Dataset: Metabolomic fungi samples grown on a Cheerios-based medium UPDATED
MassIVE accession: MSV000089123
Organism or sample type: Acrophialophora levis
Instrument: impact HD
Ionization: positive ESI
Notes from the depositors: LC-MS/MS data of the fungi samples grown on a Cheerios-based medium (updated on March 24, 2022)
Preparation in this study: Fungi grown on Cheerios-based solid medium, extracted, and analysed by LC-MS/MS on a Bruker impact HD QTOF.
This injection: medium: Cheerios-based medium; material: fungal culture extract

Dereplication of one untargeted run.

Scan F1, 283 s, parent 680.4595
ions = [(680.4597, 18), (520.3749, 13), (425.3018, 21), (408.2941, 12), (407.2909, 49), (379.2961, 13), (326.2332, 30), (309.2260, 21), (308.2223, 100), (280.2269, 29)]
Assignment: C35H62N5O8+; most likely C35H61N5O8 as [M+H]+. No structure assigned. Class: Peptidomimetics. Estimated probability 0.99.
Peak formulas, by exact mass: 280.2269: C17H30NO2+; 308.2223: C18H30NO3+; 326.2332: C19H28N5+; 379.2961: C25H37N3+•; 680.4597: C35H62N5O8+ precursor

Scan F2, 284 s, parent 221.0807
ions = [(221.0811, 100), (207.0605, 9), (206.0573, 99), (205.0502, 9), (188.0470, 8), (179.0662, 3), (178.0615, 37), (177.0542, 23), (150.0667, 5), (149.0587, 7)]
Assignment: C12H12O4, [M+H]+: Eugenitin or an isomer (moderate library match). COc1cc2oc(C)cc(=O)c2c(O)c1C.
Peak formulas, by exact mass: 149.0587: C9H9O2+ (C3H4O2 lost); 177.0542: C10H9O3+ (C2H4O lost); 178.0615: C10H10O3+•; 206.0573: C11H10O4+•; 221.0811: C12H13O4+ precursor

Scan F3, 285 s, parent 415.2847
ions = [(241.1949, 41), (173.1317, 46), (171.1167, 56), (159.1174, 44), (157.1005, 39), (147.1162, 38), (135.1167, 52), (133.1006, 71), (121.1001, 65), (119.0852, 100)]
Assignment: The ion is C26H39O4+. Estimated probability 0.96.
Peak formulas, by exact mass: 119.0852: C9H11+; 121.1001: C9H13+; 133.1006: C10H13+; 135.1167: C10H15+; 147.1162: C11H15+; 157.1005: C12H13+; 171.1167: C13H15+; 173.1317: C13H17+; 241.1949: C18H25+

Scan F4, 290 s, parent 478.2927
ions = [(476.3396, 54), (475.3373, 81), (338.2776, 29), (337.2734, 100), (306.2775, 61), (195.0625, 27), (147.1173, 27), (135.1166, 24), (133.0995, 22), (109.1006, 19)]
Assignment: Lipid: LPE 18:2 (C23H44NO7P, [M+H]+).
Peak formulas, by exact mass: 109.1006: C8H13+; 135.1166: C10H15+; 147.1173: C11H15+; 306.2775: C20H36NO+; 337.2734: C21H37O3+

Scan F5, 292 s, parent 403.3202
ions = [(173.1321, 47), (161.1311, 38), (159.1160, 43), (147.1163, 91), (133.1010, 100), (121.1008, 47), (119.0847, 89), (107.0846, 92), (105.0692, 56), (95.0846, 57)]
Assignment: The ion is C26H43O3+. Estimated probability 0.99.
Peak formulas, by exact mass: 95.0846: C7H11+; 105.0692: C8H9+; 107.0846: C8H11+; 119.0847: C9H11+; 121.1008: C9H13+; 133.1010: C10H13+; 147.1163: C11H15+; 159.1160: C12H15+; 161.1311: C12H17+; 173.1321: C13H17+

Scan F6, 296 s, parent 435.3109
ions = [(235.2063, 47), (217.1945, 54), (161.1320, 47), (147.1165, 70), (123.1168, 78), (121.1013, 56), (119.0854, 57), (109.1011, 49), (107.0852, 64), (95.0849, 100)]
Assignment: The ion is C26H43O5+. Estimated probability 0.98.
Peak formulas, by exact mass: 95.0849: C7H11+; 107.0852: C8H11+; 109.1011: C8H13+; 119.0854: C9H11+; 121.1013: C9H13+; 123.1168: C9H15+; 147.1165: C11H15+; 161.1320: C12H17+; 217.1945: C16H25+

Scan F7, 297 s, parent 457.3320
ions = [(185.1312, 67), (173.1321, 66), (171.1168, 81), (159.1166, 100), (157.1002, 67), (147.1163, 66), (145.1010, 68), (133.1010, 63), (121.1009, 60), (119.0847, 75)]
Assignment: The ion is C29H45O4+. Estimated probability 0.93.
Peak formulas, by exact mass: 119.0847: C9H11+; 121.1009: C9H13+; 133.1010: C10H13+; 145.1010: C11H13+; 147.1163: C11H15+; 157.1002: C12H13+; 159.1166: C12H15+; 171.1168: C13H15+; 173.1321: C13H17+; 185.1312: C14H17+

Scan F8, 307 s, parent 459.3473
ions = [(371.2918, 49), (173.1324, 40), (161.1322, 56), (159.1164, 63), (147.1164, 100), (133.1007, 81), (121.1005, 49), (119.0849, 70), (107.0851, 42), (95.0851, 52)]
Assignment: The ion is C29H47O4+. Estimated probability 1.00.
Peak formulas, by exact mass: 95.0851: C7H11+; 107.0851: C8H11+; 119.0849: C9H11+; 121.1005: C9H13+; 133.1007: C10H13+; 147.1164: C11H15+; 159.1164: C12H15+; 161.1322: C12H17+; 173.1324: C13H17+; 371.2918: C25H39O2+ (C4H8O2 lost)

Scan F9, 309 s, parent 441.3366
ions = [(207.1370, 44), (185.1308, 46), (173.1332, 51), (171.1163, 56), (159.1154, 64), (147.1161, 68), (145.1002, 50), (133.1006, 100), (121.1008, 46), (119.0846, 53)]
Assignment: The ion is C29H45O3+. Estimated probability 0.99.
Peak formulas, by exact mass: 119.0846: C9H11+; 121.1008: C9H13+; 133.1006: C10H13+; 145.1002: C11H13+; 147.1161: C11H15+; 159.1154: C12H15+; 171.1163: C13H15+; 207.1370: C13H19O2+

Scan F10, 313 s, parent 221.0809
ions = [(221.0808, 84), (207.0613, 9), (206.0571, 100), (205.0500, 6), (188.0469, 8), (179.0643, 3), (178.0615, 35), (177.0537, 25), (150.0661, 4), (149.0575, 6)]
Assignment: Formula C12H12O4, ion [M+H]+. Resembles Eugenitin (COc1cc2oc(C)cc(=O)c2c(O)c1C) but not peak for peak; possibly an isomer.
Peak formulas, by exact mass: 177.0537: C10H9O3+ (C2H4O lost); 178.0615: C10H10O3+•; 206.0571: C11H10O4+•; 221.0808: C12H13O4+ precursor

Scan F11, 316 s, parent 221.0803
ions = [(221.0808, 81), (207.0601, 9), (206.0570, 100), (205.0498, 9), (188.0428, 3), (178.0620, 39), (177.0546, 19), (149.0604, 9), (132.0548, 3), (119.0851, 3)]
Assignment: [M+H]+ of C12H12O4. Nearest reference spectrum Eugenitin, COc1cc2oc(C)cc(=O)c2c(O)c1C; the fit is partial, so an isomer is as likely.
Peak formulas, by exact mass: 177.0546: C10H9O3+ (C2H4O lost); 178.0620: C10H10O3+•; 205.0498: C11H9O4+ (CH4 lost); 206.0570: C11H10O4+•; 221.0808: C12H13O4+ precursor

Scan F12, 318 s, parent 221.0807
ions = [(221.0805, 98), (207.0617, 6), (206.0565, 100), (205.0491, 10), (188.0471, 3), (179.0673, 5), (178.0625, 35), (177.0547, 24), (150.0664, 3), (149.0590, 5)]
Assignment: C12H12O4, [M+H]+: Eugenitin or an isomer (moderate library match). COc1cc2oc(C)cc(=O)c2c(O)c1C.
Peak formulas, by exact mass: 149.0590: C9H9O2+ (C3H4O2 lost); 177.0547: C10H9O3+ (C2H4O lost); 178.0625: C10H10O3+•; 205.0491: C11H9O4+ (CH4 lost); 206.0565: C11H10O4+•; 221.0805: C12H13O4+ precursor

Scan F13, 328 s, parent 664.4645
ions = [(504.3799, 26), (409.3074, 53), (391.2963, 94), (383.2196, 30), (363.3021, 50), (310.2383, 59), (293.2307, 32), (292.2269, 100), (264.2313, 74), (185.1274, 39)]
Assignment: C35H62N5O7+; most likely C35H61N5O7 as [M+H]+. No structure assigned. Class: Peptidomimetics. Estimated probability 0.95.
Peak formulas, by exact mass: 185.1274: C9H17N2O2+; 264.2313: C17H30NO+; 292.2269: C18H30NO2+; 310.2383: C21H30N2+•; 363.3021: C27H39+

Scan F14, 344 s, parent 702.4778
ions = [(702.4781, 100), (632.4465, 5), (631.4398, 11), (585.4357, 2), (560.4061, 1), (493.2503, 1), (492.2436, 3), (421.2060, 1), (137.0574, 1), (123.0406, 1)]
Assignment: No confident match or formula.

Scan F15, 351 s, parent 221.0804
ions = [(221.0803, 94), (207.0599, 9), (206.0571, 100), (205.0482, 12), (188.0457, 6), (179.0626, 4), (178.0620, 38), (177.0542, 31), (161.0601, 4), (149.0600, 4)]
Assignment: Formula C12H12O4, ion [M+H]+. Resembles Eugenitin (COc1cc2oc(C)cc(=O)c2c(O)c1C) but not peak for peak; possibly an isomer.
Peak formulas, by exact mass: 149.0600: C9H9O2+ (C3H4O2 lost); 161.0601: C10H9O2+ (C2H4O2 lost); 177.0542: C10H9O3+ (C2H4O lost); 178.0620: C10H10O3+•; 205.0482: C11H9O4+ (CH4 lost); 206.0571: C11H10O4+•; 221.0803: C12H13O4+ precursor

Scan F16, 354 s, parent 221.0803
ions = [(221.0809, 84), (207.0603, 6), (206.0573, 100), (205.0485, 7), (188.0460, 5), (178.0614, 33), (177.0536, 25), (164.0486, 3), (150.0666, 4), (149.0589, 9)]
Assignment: Tentative: Eugenitin (C12H12O4, [M+H]+), COc1cc2oc(C)cc(=O)c2c(O)c1C, or a close isomer.
Peak formulas, by exact mass: 149.0589: C9H9O2+ (C3H4O2 lost); 177.0536: C10H9O3+ (C2H4O lost); 178.0614: C10H10O3+•; 205.0485: C11H9O4+ (CH4 lost); 206.0573: C11H10O4+•; 221.0809: C12H13O4+ precursor

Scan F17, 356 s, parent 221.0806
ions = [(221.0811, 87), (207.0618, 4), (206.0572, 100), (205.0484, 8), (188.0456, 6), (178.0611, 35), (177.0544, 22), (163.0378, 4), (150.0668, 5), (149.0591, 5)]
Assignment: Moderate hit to Eugenitin, c1(C)c(OC)cc2oc(C)cc(=O)c2c1O; C12H12O4 as [M+H]+. The formula is firmer than the structure.
Peak formulas, by exact mass: 149.0591: C9H9O2+ (C3H4O2 lost); 177.0544: C10H9O3+ (C2H4O lost); 178.0611: C10H10O3+•; 205.0484: C11H9O4+ (CH4 lost); 206.0572: C11H10O4+•; 221.0811: C12H13O4+ precursor

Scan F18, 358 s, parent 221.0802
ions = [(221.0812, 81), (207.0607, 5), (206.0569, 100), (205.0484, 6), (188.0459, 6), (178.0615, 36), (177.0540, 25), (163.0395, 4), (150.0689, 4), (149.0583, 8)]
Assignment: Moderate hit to Eugenitin, COc1cc2oc(C)cc(=O)c2c(O)c1C; C12H12O4 as [M+H]+. The formula is firmer than the structure. The spectrum does not separate it from 5,7-Dimethoxy-4-methylcoumarin (COc1cc(OC)c2c(C)cc(=O)oc2c1).
Peak formulas, by exact mass: 149.0583: C9H9O2+ (C3H4O2 lost); 177.0540: C10H9O3+ (C2H4O lost); 178.0615: C10H10O3+•; 205.0484: C11H9O4+ (CH4 lost); 206.0569: C11H10O4+•; 221.0812: C12H13O4+ precursor

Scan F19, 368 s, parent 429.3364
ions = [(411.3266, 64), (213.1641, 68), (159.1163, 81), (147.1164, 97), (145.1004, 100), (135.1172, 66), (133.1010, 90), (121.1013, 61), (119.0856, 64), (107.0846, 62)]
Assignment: C28H45O3+; most likely C28H44O3 as [M+H]+. No structure assigned. Estimated probability 0.74.
Peak formulas, by exact mass: 107.0846: C8H11+; 119.0856: C9H11+; 121.1013: C9H13+; 133.1010: C10H13+; 135.1172: C10H15+; 145.1004: C11H13+; 147.1164: C11H15+; 159.1163: C12H15+

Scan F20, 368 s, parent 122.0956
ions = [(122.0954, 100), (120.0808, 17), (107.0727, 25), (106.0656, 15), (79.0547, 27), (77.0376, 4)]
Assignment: C8H12N+; most likely C8H11N as [M+H]+. No structure assigned. Estimated probability 0.98.
Peak formulas, by exact mass: 77.0376: C6H5+ (C2H7N lost); 79.0547: C6H7+ (C2H5N lost); 106.0656: C7H8N+ (CH4 lost); 107.0727: C7H9N+•; 122.0954: C8H12N+ precursor
Ranked candidates for C8H11N [M+H]+: 2,4,6-Trimethylpyridine, Cc1cc(C)nc(C)c1 0.38; 2,3,6-trimethylpyridine, Cc1ccc(C)c(C)n1 0.04; other 0.58

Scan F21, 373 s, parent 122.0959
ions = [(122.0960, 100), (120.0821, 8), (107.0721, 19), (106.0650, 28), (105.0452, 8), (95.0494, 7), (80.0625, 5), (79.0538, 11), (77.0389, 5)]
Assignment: C8H12N+; most likely C8H11N as [M+H]+. No structure assigned. Estimated probability 0.88.
Peak formulas, by exact mass: 77.0389: C6H5+ (C2H7N lost); 79.0538: C6H7+ (C2H5N lost); 106.0650: C7H8N+ (CH4 lost); 107.0721: C7H9N+•; 122.0960: C8H12N+ precursor
Ranked candidates for C8H11N [M+H]+: 2,4,6-Trimethylpyridine, Cc1cc(C)nc(C)c1 0.21; 3,5-Xylidine, Cc1cc(C)cc(N)c1 0.04; 2,3-Xylidine, Cc1cccc(N)c1C 0.03; 2,4-Dimethylaniline, Cc1ccc(N)c(C)c1 0.03; other 0.69

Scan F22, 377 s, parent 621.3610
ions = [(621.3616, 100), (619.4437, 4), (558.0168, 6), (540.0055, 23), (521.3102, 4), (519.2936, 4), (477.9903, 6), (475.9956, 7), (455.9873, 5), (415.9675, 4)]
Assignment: No confident match or formula.

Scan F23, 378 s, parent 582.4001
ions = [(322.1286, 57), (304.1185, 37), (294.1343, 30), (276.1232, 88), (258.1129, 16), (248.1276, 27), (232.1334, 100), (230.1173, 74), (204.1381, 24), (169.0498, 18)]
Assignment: Not annotated.

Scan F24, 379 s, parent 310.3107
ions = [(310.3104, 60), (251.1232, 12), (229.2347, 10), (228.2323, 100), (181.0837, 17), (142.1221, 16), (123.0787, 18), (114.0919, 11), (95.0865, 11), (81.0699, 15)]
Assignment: The ion is C20H40NO+. Estimated probability 0.92.
Peak formulas, by exact mass: 81.0699: C6H9+; 114.0919: C6H12NO+; 142.1221: C8H16NO+; 228.2323: C14H30NO+ (C6H10 lost); 310.3104: C20H40NO+ precursor
Ranked candidates for C20H39NO [M+H]+: N-cyclohexyltetradecanamide, CCCCCCCCCCCCCC(=O)NC1CCCCC1 0.19; other 0.81

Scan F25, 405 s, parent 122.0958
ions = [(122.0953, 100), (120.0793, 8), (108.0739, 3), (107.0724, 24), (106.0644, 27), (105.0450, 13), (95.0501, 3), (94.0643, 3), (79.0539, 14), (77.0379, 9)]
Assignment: C8H12N+; most likely C8H11N as [M+H]+. No structure assigned. Estimated probability 0.89.
Peak formulas, by exact mass: 77.0379: C6H5+ (C2H7N lost); 79.0539: C6H7+ (C2H5N lost); 94.0643: C6H8N+ (C2H4 lost); 106.0644: C7H8N+ (CH4 lost); 107.0724: C7H9N+•; 122.0953: C8H12N+ precursor
Ranked candidates for C8H11N [M+H]+: 2,4,6-Trimethylpyridine, Cc1cc(C)nc(C)c1 0.21; 3,5-Xylidine, Cc1cc(C)cc(N)c1 0.04; 2,3-Xylidine, Cc1cccc(N)c1C 0.03; 2,4-Dimethylaniline, Cc1ccc(N)c(C)c1 0.03; other 0.69

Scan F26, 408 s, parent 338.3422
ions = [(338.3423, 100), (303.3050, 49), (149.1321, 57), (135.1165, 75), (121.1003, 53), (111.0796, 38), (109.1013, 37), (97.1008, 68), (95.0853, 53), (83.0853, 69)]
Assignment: The ion is C22H44NO+. Class: Fatty Acyls. Estimated probability 1.00.
Peak formulas, by exact mass: 83.0853: C6H11+; 95.0853: C7H11+; 97.1008: C7H13+; 109.1013: C8H13+; 111.0796: C7H11O+; 121.1003: C9H13+; 135.1165: C10H15+; 149.1321: C11H17+; 338.3423: C22H44NO+ precursor

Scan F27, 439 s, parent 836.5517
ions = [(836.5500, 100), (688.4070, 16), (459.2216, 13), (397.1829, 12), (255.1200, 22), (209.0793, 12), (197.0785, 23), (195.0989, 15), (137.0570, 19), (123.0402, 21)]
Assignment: Unassigned.

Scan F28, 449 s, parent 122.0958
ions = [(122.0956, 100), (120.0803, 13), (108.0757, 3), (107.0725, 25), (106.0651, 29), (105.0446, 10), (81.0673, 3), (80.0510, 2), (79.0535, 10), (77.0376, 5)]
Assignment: The ion is C8H12N+. Estimated probability 0.92.
Peak formulas, by exact mass: 77.0376: C6H5+ (C2H7N lost); 79.0535: C6H7+ (C2H5N lost); 106.0651: C7H8N+ (CH4 lost); 107.0725: C7H9N+•; 122.0956: C8H12N+ precursor

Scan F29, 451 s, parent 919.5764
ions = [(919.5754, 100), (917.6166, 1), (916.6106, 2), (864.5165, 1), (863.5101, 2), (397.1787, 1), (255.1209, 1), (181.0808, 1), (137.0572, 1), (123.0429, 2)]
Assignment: Unknown.

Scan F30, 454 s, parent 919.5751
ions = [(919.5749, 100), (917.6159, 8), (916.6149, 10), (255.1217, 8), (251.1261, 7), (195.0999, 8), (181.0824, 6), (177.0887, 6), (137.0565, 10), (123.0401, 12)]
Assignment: No annotation.

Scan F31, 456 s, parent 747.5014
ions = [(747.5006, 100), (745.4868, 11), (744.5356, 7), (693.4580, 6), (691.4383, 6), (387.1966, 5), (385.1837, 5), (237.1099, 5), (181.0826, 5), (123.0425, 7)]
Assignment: No confident match or formula.

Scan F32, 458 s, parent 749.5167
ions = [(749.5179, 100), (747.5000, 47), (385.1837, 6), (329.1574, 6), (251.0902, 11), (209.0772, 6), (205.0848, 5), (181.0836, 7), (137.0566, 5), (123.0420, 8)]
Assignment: Unknown.

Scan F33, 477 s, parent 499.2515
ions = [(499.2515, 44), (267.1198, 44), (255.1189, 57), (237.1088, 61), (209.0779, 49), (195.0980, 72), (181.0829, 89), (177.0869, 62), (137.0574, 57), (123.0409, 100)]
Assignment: Unknown.

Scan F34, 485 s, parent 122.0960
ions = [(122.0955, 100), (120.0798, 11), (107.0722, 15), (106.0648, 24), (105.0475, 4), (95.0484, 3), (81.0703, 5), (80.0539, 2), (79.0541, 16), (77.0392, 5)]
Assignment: The ion is C8H12N+. Estimated probability 0.92.
Peak formulas, by exact mass: 77.0392: C6H5+ (C2H7N lost); 79.0541: C6H7+ (C2H5N lost); 81.0703: C6H9+ (C2H3N lost); 106.0648: C7H8N+ (CH4 lost); 107.0722: C7H9N+•; 122.0955: C8H12N+ precursor

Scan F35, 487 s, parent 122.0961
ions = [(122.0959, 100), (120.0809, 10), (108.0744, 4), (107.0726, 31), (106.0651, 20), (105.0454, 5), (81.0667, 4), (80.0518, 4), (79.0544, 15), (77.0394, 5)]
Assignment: The ion is C8H12N+. Estimated probability 0.92.
Peak formulas, by exact mass: 79.0544: C6H7+ (C2H5N lost); 106.0651: C7H8N+ (CH4 lost); 107.0726: C7H9N+•; 122.0959: C8H12N+ precursor

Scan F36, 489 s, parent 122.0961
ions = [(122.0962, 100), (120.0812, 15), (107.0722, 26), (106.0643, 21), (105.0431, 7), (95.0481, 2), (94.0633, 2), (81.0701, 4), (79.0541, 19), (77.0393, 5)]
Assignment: The ion is C8H12N+. Estimated probability 0.92.
Peak formulas, by exact mass: 79.0541: C6H7+ (C2H5N lost); 81.0701: C6H9+ (C2H3N lost); 106.0643: C7H8N+ (CH4 lost); 107.0722: C7H9N+•; 122.0962: C8H12N+ precursor

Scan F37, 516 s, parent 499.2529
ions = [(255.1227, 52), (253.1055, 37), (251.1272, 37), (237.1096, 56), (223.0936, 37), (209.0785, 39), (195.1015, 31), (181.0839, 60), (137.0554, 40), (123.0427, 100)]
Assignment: No annotation.

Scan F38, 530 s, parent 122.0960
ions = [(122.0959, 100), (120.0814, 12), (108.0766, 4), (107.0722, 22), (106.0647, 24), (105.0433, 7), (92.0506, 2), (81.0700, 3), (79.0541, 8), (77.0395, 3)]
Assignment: C8H12N+; most likely C8H11N as [M+H]+. No structure assigned. Class: Pyridines and derivatives. Estimated probability 1.00.
Peak formulas, by exact mass: 79.0541: C6H7+ (C2H5N lost); 81.0700: C6H9+ (C2H3N lost); 106.0647: C7H8N+ (CH4 lost); 107.0722: C7H9N+•; 122.0959: C8H12N+ precursor
Ranked candidates for C8H11N [M+H]+: 2,4,6-Trimethylpyridine, Cc1cc(C)nc(C)c1 0.38; 2,3,6-trimethylpyridine, Cc1ccc(C)c(C)n1 0.04; other 0.58
